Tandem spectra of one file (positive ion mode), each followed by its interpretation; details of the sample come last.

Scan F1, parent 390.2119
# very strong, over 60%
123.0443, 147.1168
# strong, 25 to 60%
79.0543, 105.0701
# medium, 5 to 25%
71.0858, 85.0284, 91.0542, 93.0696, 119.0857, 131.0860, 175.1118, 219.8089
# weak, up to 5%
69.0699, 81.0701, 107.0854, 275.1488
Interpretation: Ion C18H32NO8+, likely [M+NH4]+ of C18H28O8; structure open. (p = 0.97). Retention 190 s.
Fragment ions: 275.1488 = C13H23O6+ | 175.1118 = C12H15O+ | 147.1168 = C11H15+ | 131.0860 = C10H11+ | 123.0443 = C7H7O2+ | 119.0857 = C9H11+ | 107.0854 = C8H11+ | 105.0701 = C8H9+ | 93.0696 = C7H9+ | 91.0542 = C7H7+ | 85.0284 = C4H5O2+ | 81.0701 = C6H9+ | 79.0543 = C6H7+ | 71.0858 = C5H11+ | 69.0699 = C5H9+
Structure candidates for C18H28O8 [M+NH4]+, most likely first: CCC=CCC1(OC2OC(CO)C(O)C(O)C2O)CCC=CC1C(=O)O: 0.11 | CC=C1C(OC2OC(CO)C(O)C(O)C2O)CC=C(C(=O)O)C1C(C)C: 0.05 | other: 0.84

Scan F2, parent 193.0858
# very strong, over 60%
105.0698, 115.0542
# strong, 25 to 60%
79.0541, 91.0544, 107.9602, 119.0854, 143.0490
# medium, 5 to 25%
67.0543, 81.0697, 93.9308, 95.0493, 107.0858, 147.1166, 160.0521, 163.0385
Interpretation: Composition C11H13O3+; not identified further. (p = 1.00). Retention 191 s.
Fragment ions: 163.0385 = C9H7O3+ loss of C2H6 | 143.0490 = C10H7O+ loss of CH6O2 | 119.0854 = C9H11+ loss of C2H2O3 | 115.0542 = C9H7+ loss of C2H6O3 | 107.0858 = C8H11+ loss of C3H2O3 | 105.0698 = C8H9+ loss of C3H4O3 | 95.0493 = C6H7O+ loss of C5H6O2 | 91.0544 = C7H7+ | 81.0697 = C6H9+ | 79.0541 = C6H7+ | 67.0543 = C5H7+

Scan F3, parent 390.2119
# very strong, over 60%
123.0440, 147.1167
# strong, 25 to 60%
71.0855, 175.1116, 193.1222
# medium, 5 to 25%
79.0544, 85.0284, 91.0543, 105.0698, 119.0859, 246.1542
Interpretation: Ion C18H32NO8+, likely [M+NH4]+ of C18H28O8; structure open. (p = 0.98). Retention 189 s.
Fragment ions: 193.1222 = C12H17O2+ | 175.1116 = C12H15O+ | 147.1167 = C11H15+ | 123.0440 = C7H7O2+ | 119.0859 = C9H11+ | 105.0698 = C8H9+ | 91.0543 = C7H7+ | 85.0284 = C4H5O2+ | 79.0544 = C6H7+ | 71.0855 = C5H11+
Structure candidates for C18H28O8 [M+NH4]+, most likely first: CCC=CCC1(OC2OC(CO)C(O)C(O)C2O)CCC=CC1C(=O)O: 0.11 | CC=C1C(OC2OC(CO)C(O)C(O)C2O)CC=C(C(=O)O)C1C(C)C: 0.05 | other: 0.84

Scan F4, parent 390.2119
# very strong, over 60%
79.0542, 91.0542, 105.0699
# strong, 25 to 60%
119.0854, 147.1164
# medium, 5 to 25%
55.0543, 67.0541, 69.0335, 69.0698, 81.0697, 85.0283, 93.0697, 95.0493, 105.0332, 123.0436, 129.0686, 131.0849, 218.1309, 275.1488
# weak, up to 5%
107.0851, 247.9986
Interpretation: Ion C18H32NO8+, likely [M+NH4]+ of C18H28O8; structure open. (p = 0.99). Retention 189 s.
Fragment ions: 275.1488 = C13H23O6+ | 147.1164 = C11H15+ | 131.0849 = C10H11+ | 123.0436 = C7H7O2+ | 119.0854 = C9H11+ | 107.0851 = C8H11+ | 105.0699 = C8H9+ | 105.0332 = C7H5O+ | 95.0493 = C6H7O+ | 93.0697 = C7H9+ | 91.0542 = C7H7+ | 85.0283 = C4H5O2+ | 81.0697 = C6H9+ | 79.0542 = C6H7+ | 69.0698 = C5H9+ | 69.0335 = C4H5O+ | 67.0541 = C5H7+ | 55.0543 = C4H7+

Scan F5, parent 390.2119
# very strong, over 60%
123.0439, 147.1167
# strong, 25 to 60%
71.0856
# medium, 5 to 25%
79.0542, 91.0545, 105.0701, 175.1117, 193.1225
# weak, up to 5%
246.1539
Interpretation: Ion C18H32NO8+, likely [M+NH4]+ of C18H28O8; structure open. (p = 0.98). Retention 190 s.
Fragment ions: 193.1225 = C12H17O2+ | 175.1117 = C12H15O+ | 147.1167 = C11H15+ | 123.0439 = C7H7O2+ | 105.0701 = C8H9+ | 91.0545 = C7H7+ | 79.0542 = C6H7+ | 71.0856 = C5H11+
Structure candidates for C18H28O8 [M+NH4]+, most likely first: CCC=CCC1(OC2OC(CO)C(O)C(O)C2O)CCC=CC1C(=O)O: 0.11 | CC=C1C(OC2OC(CO)C(O)C(O)C2O)CC=C(C(=O)O)C1C(C)C: 0.05 | other: 0.84

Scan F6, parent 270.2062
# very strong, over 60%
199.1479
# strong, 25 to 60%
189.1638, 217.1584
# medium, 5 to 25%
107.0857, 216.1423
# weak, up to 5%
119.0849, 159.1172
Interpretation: Ion C15H28NO3+, likely [M+NH4]+ of C15H24O3; structure open. Likely class: Prenol lipids. (p = 0.84). Retention 194 s.
Fragment ions: 217.1584 = C15H21O+ loss of 2 H2O + NH3 | 199.1479 = C15H19+ loss of H9NO3 | 189.1638 = C14H21+ loss of CH7NO3 | 159.1172 = C12H15+ | 119.0849 = C9H11+ | 107.0857 = C8H11+

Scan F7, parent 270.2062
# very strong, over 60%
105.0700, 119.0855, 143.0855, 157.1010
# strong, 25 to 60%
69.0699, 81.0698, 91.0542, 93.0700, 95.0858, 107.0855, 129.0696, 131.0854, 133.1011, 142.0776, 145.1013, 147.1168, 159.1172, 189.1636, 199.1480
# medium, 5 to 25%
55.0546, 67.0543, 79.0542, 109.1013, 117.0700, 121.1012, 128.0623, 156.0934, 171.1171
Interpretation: Ion C15H28NO3+, likely [M+NH4]+ of C15H24O3; structure open. (p = 0.94). Retention 190 s.
Fragment ions: 199.1480 = C15H19+ loss of H9NO3 | 189.1636 = C14H21+ loss of CH7NO3 | 171.1171 = C13H15+ loss of C2H13NO3 | 159.1172 = C12H15+ | 157.1010 = C12H13+ | 156.0934 = C12H12+• | 147.1168 = C11H15+ | 145.1013 = C11H13+ | 143.0855 = C11H11+ | 142.0776 = C11H10+• | 133.1011 = C10H13+ | 131.0854 = C10H11+ | 129.0696 = C10H9+ | 128.0623 = C10H8+• | 121.1012 = C9H13+ | 119.0855 = C9H11+ | 117.0700 = C9H9+ | 109.1013 = C8H13+ | 107.0855 = C8H11+ | 105.0700 = C8H9+ | 95.0858 = C7H11+ | 93.0700 = C7H9+ | 91.0542 = C7H7+ | 81.0698 = C6H9+ | 79.0542 = C6H7+ | 69.0699 = C5H9+ | 67.0543 = C5H7+ | 55.0546 = C4H7+

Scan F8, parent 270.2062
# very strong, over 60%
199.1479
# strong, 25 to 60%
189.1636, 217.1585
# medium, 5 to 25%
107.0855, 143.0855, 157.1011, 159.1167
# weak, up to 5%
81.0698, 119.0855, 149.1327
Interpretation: Ion C15H28NO3+, likely [M+NH4]+ of C15H24O3; structure open. Likely class: Prenol lipids. (p = 0.86). Retention 187 s.
Fragment ions: 217.1585 = C15H21O+ loss of 2 H2O + NH3 | 199.1479 = C15H19+ loss of H9NO3 | 189.1636 = C14H21+ loss of CH7NO3 | 159.1167 = C12H15+ | 157.1011 = C12H13+ | 149.1327 = C11H17+ | 143.0855 = C11H11+ | 119.0855 = C9H11+ | 107.0855 = C8H11+ | 81.0698 = C6H9+

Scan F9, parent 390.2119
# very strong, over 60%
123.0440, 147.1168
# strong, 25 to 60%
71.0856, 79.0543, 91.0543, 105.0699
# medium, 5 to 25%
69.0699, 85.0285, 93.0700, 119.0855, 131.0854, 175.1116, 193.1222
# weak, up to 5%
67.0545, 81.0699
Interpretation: Ion C18H32NO8+, likely [M+NH4]+ of C18H28O8; structure open. (p = 0.99). Retention 187 s.
Fragment ions: 193.1222 = C12H17O2+ | 175.1116 = C12H15O+ | 147.1168 = C11H15+ | 131.0854 = C10H11+ | 123.0440 = C7H7O2+ | 119.0855 = C9H11+ | 105.0699 = C8H9+ | 93.0700 = C7H9+ | 91.0543 = C7H7+ | 85.0285 = C4H5O2+ | 81.0699 = C6H9+ | 79.0543 = C6H7+ | 71.0856 = C5H11+ | 69.0699 = C5H9+ | 67.0545 = C5H7+

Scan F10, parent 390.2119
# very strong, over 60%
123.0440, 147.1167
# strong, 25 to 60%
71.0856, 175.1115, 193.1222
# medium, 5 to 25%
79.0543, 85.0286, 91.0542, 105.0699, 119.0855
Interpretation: Ion C18H32NO8+, likely [M+NH4]+ of C18H28O8; structure open. (p = 0.98). Retention 187 s.
Fragment ions: 193.1222 = C12H17O2+ | 175.1115 = C12H15O+ | 147.1167 = C11H15+ | 123.0440 = C7H7O2+ | 119.0855 = C9H11+ | 105.0699 = C8H9+ | 91.0542 = C7H7+ | 85.0286 = C4H5O2+ | 79.0543 = C6H7+ | 71.0856 = C5H11+
Structure candidates for C18H28O8 [M+NH4]+, most likely first: CCC=CCC1(OC2OC(CO)C(O)C(O)C2O)CCC=CC1C(=O)O: 0.11 | CC=C1C(OC2OC(CO)C(O)C(O)C2O)CC=C(C(=O)O)C1C(C)C: 0.05 | other: 0.84

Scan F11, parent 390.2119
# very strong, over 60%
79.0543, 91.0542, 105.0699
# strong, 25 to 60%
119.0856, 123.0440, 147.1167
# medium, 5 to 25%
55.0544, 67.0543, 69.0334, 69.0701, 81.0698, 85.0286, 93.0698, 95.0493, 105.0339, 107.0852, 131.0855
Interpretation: Ion C18H32NO8+, likely [M+NH4]+ of C18H28O8; structure open. (p = 0.99). Retention 187 s.
Fragment ions: 147.1167 = C11H15+ | 131.0855 = C10H11+ | 123.0440 = C7H7O2+ | 119.0856 = C9H11+ | 107.0852 = C8H11+ | 105.0699 = C8H9+ | 105.0339 = C7H5O+ | 95.0493 = C6H7O+ | 93.0698 = C7H9+ | 91.0542 = C7H7+ | 85.0286 = C4H5O2+ | 81.0698 = C6H9+ | 79.0543 = C6H7+ | 69.0701 = C5H9+ | 69.0334 = C4H5O+ | 67.0543 = C5H7+ | 55.0544 = C4H7+

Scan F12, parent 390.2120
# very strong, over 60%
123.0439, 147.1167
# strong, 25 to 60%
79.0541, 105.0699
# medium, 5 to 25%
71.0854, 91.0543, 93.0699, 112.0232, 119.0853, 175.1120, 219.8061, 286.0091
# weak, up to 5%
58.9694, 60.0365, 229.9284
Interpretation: Ion C18H32NO8+, likely [M+NH4]+ of C18H28O8; structure open. (p = 0.97). Retention 191 s.
Fragment ions: 175.1120 = C12H15O+ | 147.1167 = C11H15+ | 123.0439 = C7H7O2+ | 119.0853 = C9H11+ | 105.0699 = C8H9+ | 93.0699 = C7H9+ | 91.0543 = C7H7+ | 79.0541 = C6H7+ | 71.0854 = C5H11+
Structure candidates for C18H28O8 [M+NH4]+, most likely first: CCC=CCC1(OC2OC(CO)C(O)C(O)C2O)CCC=CC1C(=O)O: 0.11 | CC=C1C(OC2OC(CO)C(O)C(O)C2O)CC=C(C(=O)O)C1C(C)C: 0.05 | other: 0.84

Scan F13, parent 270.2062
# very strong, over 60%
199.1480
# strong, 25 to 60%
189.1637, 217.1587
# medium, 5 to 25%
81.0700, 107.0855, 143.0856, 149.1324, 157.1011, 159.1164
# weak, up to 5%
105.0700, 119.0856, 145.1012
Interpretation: Ion C15H28NO3+, likely [M+NH4]+ of C15H24O3; structure open. Likely class: Prenol lipids. (p = 0.86). Retention 190 s.
Fragment ions: 217.1587 = C15H21O+ loss of 2 H2O + NH3 | 199.1480 = C15H19+ loss of H9NO3 | 189.1637 = C14H21+ loss of CH7NO3 | 159.1164 = C12H15+ | 157.1011 = C12H13+ | 149.1324 = C11H17+ | 145.1012 = C11H13+ | 143.0856 = C11H11+ | 119.0856 = C9H11+ | 107.0855 = C8H11+ | 105.0700 = C8H9+ | 81.0700 = C6H9+

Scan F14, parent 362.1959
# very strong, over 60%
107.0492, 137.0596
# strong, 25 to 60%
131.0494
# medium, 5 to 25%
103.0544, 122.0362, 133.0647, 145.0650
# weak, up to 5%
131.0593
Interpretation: Composition C20H28NO5+; not identified further. (p = 1.00). Retention 239 s.
Fragment ions: 145.0650 = C10H9O+ | 137.0596 = C8H9O2+ | 133.0647 = C9H9O+ | 131.0494 = C9H7O+ | 122.0362 = C7H6O2+• | 107.0492 = C7H7O+ | 103.0544 = C8H7+

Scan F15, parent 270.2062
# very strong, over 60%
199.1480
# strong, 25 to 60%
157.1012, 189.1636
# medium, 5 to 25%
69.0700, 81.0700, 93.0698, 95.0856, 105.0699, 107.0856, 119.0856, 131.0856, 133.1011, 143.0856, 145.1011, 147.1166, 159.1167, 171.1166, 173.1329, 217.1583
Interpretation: Ion C15H28NO3+, likely [M+NH4]+ of C15H24O3; structure open. (p = 0.84). Retention 190 s.
Fragment ions: 217.1583 = C15H21O+ loss of 2 H2O + NH3 | 199.1480 = C15H19+ loss of H9NO3 | 189.1636 = C14H21+ loss of CH7NO3 | 173.1329 = C13H17+ loss of C2H11NO3 | 171.1166 = C13H15+ loss of C2H13NO3 | 159.1167 = C12H15+ | 157.1012 = C12H13+ | 147.1166 = C11H15+ | 145.1011 = C11H13+ | 143.0856 = C11H11+ | 133.1011 = C10H13+ | 131.0856 = C10H11+ | 119.0856 = C9H11+ | 107.0856 = C8H11+ | 105.0699 = C8H9+ | 95.0856 = C7H11+ | 93.0698 = C7H9+ | 81.0700 = C6H9+ | 69.0700 = C5H9+

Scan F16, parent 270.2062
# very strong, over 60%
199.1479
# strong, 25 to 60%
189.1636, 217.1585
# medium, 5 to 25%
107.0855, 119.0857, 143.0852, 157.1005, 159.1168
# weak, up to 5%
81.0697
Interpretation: Composition C15H28NO3+; not identified further. Likely class: Prenol lipids. (p = 1.00). Retention 186 s.
Fragment ions: 217.1585 = C15H21O+ loss of 2 H2O + NH3 | 199.1479 = C15H19+ loss of H9NO3 | 189.1636 = C14H21+ loss of CH7NO3 | 159.1168 = C12H15+ | 157.1005 = C12H13+ | 143.0852 = C11H11+ | 119.0857 = C9H11+ | 107.0855 = C8H11+ | 81.0697 = C6H9+

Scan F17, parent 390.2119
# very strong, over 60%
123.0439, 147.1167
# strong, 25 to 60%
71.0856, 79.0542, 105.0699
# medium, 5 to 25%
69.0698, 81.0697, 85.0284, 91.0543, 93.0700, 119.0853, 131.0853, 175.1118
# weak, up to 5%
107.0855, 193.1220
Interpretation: Ion C18H32NO8+, likely [M+NH4]+ of C18H28O8; structure open. (p = 0.98). Retention 188 s.
Fragment ions: 193.1220 = C12H17O2+ | 175.1118 = C12H15O+ | 147.1167 = C11H15+ | 131.0853 = C10H11+ | 123.0439 = C7H7O2+ | 119.0853 = C9H11+ | 107.0855 = C8H11+ | 105.0699 = C8H9+ | 93.0700 = C7H9+ | 91.0543 = C7H7+ | 85.0284 = C4H5O2+ | 81.0697 = C6H9+ | 79.0542 = C6H7+ | 71.0856 = C5H11+ | 69.0698 = C5H9+
Structure candidates for C18H28O8 [M+NH4]+, most likely first: CCC=CCC1(OC2OC(CO)C(O)C(O)C2O)CCC=CC1C(=O)O: 0.11 | CC=C1C(OC2OC(CO)C(O)C(O)C2O)CC=C(C(=O)O)C1C(C)C: 0.05 | other: 0.84

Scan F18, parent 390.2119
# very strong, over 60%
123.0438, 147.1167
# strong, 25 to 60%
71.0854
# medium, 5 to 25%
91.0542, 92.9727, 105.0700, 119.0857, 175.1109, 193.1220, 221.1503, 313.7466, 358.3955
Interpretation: Ion C18H32NO8+, likely [M+NH4]+ of C18H28O8; structure open. (p = 0.98). Retention 192 s.
Fragment ions: 193.1220 = C12H17O2+ | 175.1109 = C12H15O+ | 147.1167 = C11H15+ | 123.0438 = C7H7O2+ | 119.0857 = C9H11+ | 105.0700 = C8H9+ | 91.0542 = C7H7+ | 71.0854 = C5H11+
Structure candidates for C18H28O8 [M+NH4]+, most likely first: CCC=CCC1(OC2OC(CO)C(O)C(O)C2O)CCC=CC1C(=O)O: 0.11 | CC=C1C(OC2OC(CO)C(O)C(O)C2O)CC=C(C(=O)O)C1C(C)C: 0.05 | other: 0.84

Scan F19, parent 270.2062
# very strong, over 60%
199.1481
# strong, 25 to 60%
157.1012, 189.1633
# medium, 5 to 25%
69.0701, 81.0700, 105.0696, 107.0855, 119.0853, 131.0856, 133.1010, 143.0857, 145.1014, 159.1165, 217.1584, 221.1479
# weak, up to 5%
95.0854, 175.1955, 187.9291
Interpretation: Composition C15H28NO3+; not identified further. Likely class: Prenol lipids. (p = 1.00). Retention 193 s.
Fragment ions: 217.1584 = C15H21O+ loss of 2 H2O + NH3 | 199.1481 = C15H19+ loss of H9NO3 | 189.1633 = C14H21+ loss of CH7NO3 | 159.1165 = C12H15+ | 157.1012 = C12H13+ | 145.1014 = C11H13+ | 143.0857 = C11H11+ | 133.1010 = C10H13+ | 131.0856 = C10H11+ | 119.0853 = C9H11+ | 107.0855 = C8H11+ | 105.0696 = C8H9+ | 95.0854 = C7H11+ | 81.0700 = C6H9+ | 69.0701 = C5H9+

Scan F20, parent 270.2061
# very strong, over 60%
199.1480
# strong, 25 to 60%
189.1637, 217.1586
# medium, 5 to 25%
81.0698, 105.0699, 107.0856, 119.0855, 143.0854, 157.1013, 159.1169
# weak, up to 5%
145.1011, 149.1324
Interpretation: Ion C15H28NO3+, likely [M+NH4]+ of C15H24O3; structure open. Likely class: Prenol lipids. (p = 0.86). Retention 189 s.
Fragment ions: 217.1586 = C15H21O+ loss of 2 H2O + NH3 | 199.1480 = C15H19+ loss of H9NO3 | 189.1637 = C14H21+ loss of CH7NO3 | 159.1169 = C12H15+ | 157.1013 = C12H13+ | 149.1324 = C11H17+ | 145.1011 = C11H13+ | 143.0854 = C11H11+ | 119.0855 = C9H11+ | 107.0856 = C8H11+ | 105.0699 = C8H9+ | 81.0698 = C6H9+

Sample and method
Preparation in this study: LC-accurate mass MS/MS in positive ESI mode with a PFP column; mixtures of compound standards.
Material: mixture of reference compounds (metabolites and exposome chemicals)
Method: positive ESI, PFP column
Run type: standard
Title: 2022 CASMI Contest - Raw Data
MassIVE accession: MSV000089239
